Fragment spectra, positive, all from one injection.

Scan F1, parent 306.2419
strong (>30%): 306.2421 [precursor]
medium (5-30%): 80.0496 [C5H6N+]
weak (<5%): 69.0702 [C5H9+] 83.0856 [C6H11+] 55.0547 57.0704 97.1011 81.0528
Identity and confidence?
Ion formula C19H32NO2+; adduct and structure open. Estimated probability 1.00. Elutes at 263 s.

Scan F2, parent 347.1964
strong (>30%): 347.1964 [precursor] 299.1387 [C17H19N2O3+] 287.1749 [C17H23N2O2+]
medium (5-30%): 243.1484 [C15H19N2O+] 301.1533 300.1439 95.0855 [C7H11+] 269.1651 [C17H21N2O+] 192.1015 [C11H14NO2+] 81.0702 [C6H9+] 113.0596 [C6H9O2+]
weak (<5%): 271.1442 [C16H19N2O2+] 329.2563 166.0865 [C9H12NO2+] 329.1823 274.9347 180.1012 [C10H14NO2+] 311.2036 91.0542 [C7H7+] 67.0546 [C5H7+] 193.0840 210.1121 [C11H16NO3+]
Identity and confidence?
Ion formula probably C19H27N2O4+. Estimated probability 0.80. Elutes at 261 s.

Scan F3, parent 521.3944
strong (>30%): 521.3953 [precursor] 84.0809 [C5H10N+] 129.1022 [C6H13N2O+] 503.3845 [C30H51N2O4+] 130.0863 [C6H12NO2+] 147.1127 [C6H15N2O2+] 485.3721 [C30H49N2O3+]
medium (5-30%): 148.0603 [C5H10NO4+] 504.3886 339.2688 89.0595 321.2574 201.1641 [C15H21+] 130.0498 [C5H8NO3+] 337.2516 161.1320 [C12H17+] 177.1271 [C12H17O+] 119.0858 [C9H11+] 85.0650 [C5H9O+] 486.3757 145.1012 [C11H13+] 159.1170 [C12H15+]
Identity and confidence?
Likely formula C30H52N2O5 ([M+H]+, ion C30H53N2O5+). Estimated probability 0.96. Elutes at 264 s.

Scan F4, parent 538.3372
strong (>30%): 148.0605 [C5H10NO4+ from *NC(CCC(=O)O)C(=O)O] 484.3057 [C29H42NO5+] 337.2523 130.0499 [C5H8NO3+] 319.2419 209.1326 [C16H17+]
medium (5-30%): 227.1434 [C16H19O+] 102.0549 [C4H8NO2+] 213.1638 [C16H21+] 84.0445 [C4H6NO+] 485.3091 230.1022 [C10H16NO5+ from *C(C)CCC(=O)NC(CCC(=O)O)C(=O)O] 502.3166 [C29H44NO6+] 199.1480 [C15H19+] 227.1788 [C17H23+] 338.2558 211.1482 [C16H19+] 225.1638 [C17H21+] 159.1169 [C12H15+] 107.0855 [C8H11+] 223.1484 [C17H19+] 95.0855 [C7H11+]
What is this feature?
C29H47NO8, seen as [M+H]+. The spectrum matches Glu-CA, CC(CCC(=O)NC(CCC(=O)O)C(=O)O)C1CCC2C3C(O)CC4CC(O)CCC4(C)C3CC(O)C12C (MSI level 2). Elutes at 266 s.

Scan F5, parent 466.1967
strong (>30%): 466.1971 [precursor]
medium (5-30%): 304.1173 [C16H18NO5+] 285.1225 [C16H17N2O3+] 406.1764 [C23H24N3O4+] 163.0867 [C9H11N2O+] 319.1289 [C16H19N2O5+] 239.1188 [C15H15N2O+] 297.1213 [C14H19NO6+•] 225.1022 [C14H13N2O+] 343.1275 189.1024 [C11H13N2O+] 391.1534 [C24H23O5+] 271.1073 [C15H15N2O3+] 389.1471
weak (<5%): 392.1617 451.1739 [C24H25N3O6+•] 448.1853 [C25H26N3O5+] 393.1670 [C22H23N3O4+•] 449.1745 286.1279 407.1794 212.0942 [C13H12N2O+•]
What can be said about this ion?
Likely formula C25H27N3O6 ([M+H]+, ion C25H28N3O6+). Estimated probability 0.97. Elutes at 264 s.
Ranked candidates for C25H27N3O6 [M+H]+: Uroerythrin, C=CC1=C(C)C(=O)N=C1C=c1[nH]c(=Cc2[nH]c(O)c(C)c2CCC(=O)O)c(CCC(=O)O)c1C 0.29; C=CC1=C(C)C(=Cc2[nH]c(C=C3NC(=O)C(C)=C3CCC(=O)O)c(CCC(=O)O)c2C)NC1=O 0.25; not listed 0.46

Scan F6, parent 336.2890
strong (>30%): 336.2894 [precursor]
medium (5-30%): 80.0496 [C5H6N+]
weak (<5%): 95.0857 [C7H11+] 81.0700 [C6H9+] 113.0596 [C6H9O2+] 69.0703 [C5H9+] 55.0546 [C4H7+] 67.0545 [C5H7+] 110.0601 [C6H8NO+]
Best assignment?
Likely formula C21H38NO2 ([M]+, ion C21H38NO2+). Estimated probability 0.92. Elutes at 261 s.
Ranked candidates for C21H38NO2 [M]+: OCC(O)CCCCCCCCCCCCCC[n+]1ccccc1 (in silico) 0.18; not listed 0.82

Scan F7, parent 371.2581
strong (>30%): 371.2585 [precursor] 353.2480 [C24H33O2+] 335.2374 [C24H31O+]
medium (5-30%): 213.1637 [C16H21+] 159.1169 [C12H15+] 229.1584 [C16H21O+] 211.1482 [C16H19+] 109.1012 [C8H13+] 227.1435 [C16H19O+] 107.0855 [C8H11+] 334.2372 157.1011 [C12H13+] 197.1319 [C15H17+] 354.2522 95.0855 [C7H11+] 111.0803 [C7H11O+] 124.0755 93.0700 [C7H9+] 317.2249 145.1012 [C11H13+] 147.1166 [C11H15+] 81.0699 [C6H9+]
What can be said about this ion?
Ion formula C24H35O3+; adduct and structure open. Likely class: Steroids and steroid derivatives. Estimated probability 1.00. Elutes at 261 s.

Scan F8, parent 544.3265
strong (>30%): 337.2522 [C24H33O+] 490.2949 [C31H40NO4+] 236.0917 [C12H14NO4+] 319.2418 [C24H31+] 136.0393 [C7H6NO2+]
medium (5-30%): 213.1637 [C16H21+] 159.1168 [C12H15+] 154.0499 [C7H8NO3+] 199.1481 [C15H19+] 218.0811 [C12H12NO3+] 227.1789 [C17H23+] 209.1324 [C16H17+] 227.1435 [C16H19O+] 145.1012 [C11H13+] 147.1168 [C11H15+] 107.0855 [C8H11+] 185.1323 [C14H17+] 133.1011 [C10H13+] 295.2410 [C22H31+] 157.1011 [C12H13+] 95.0855 [C7H11+] 241.1951 [C18H25+]
Which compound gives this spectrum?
Likely formula C31H45NO7 ([M+H]+, ion C31H46NO7+). Likely class: Steroids and steroid derivatives. Estimated probability 0.92. Elutes at 262 s.
Ranked candidates for C31H45NO7 [M+H]+: CC(CCC(=O)Nc1ccc(O)c(C(=O)O)c1)C1CCC2C3C(O)CC4CC(O)CCC4(C)C3CC(O)C12C (in silico) 0.17; not listed 0.83

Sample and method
Sample origin: Homo sapiens
MS platform: Q Exactive
Preparation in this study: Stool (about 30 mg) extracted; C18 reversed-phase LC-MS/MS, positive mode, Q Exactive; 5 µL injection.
Clinical group: inflammatory bowel disease
Method: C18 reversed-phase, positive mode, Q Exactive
Material: feces
Project: SEED - Hyperbaric
Keywords: stool
Accession: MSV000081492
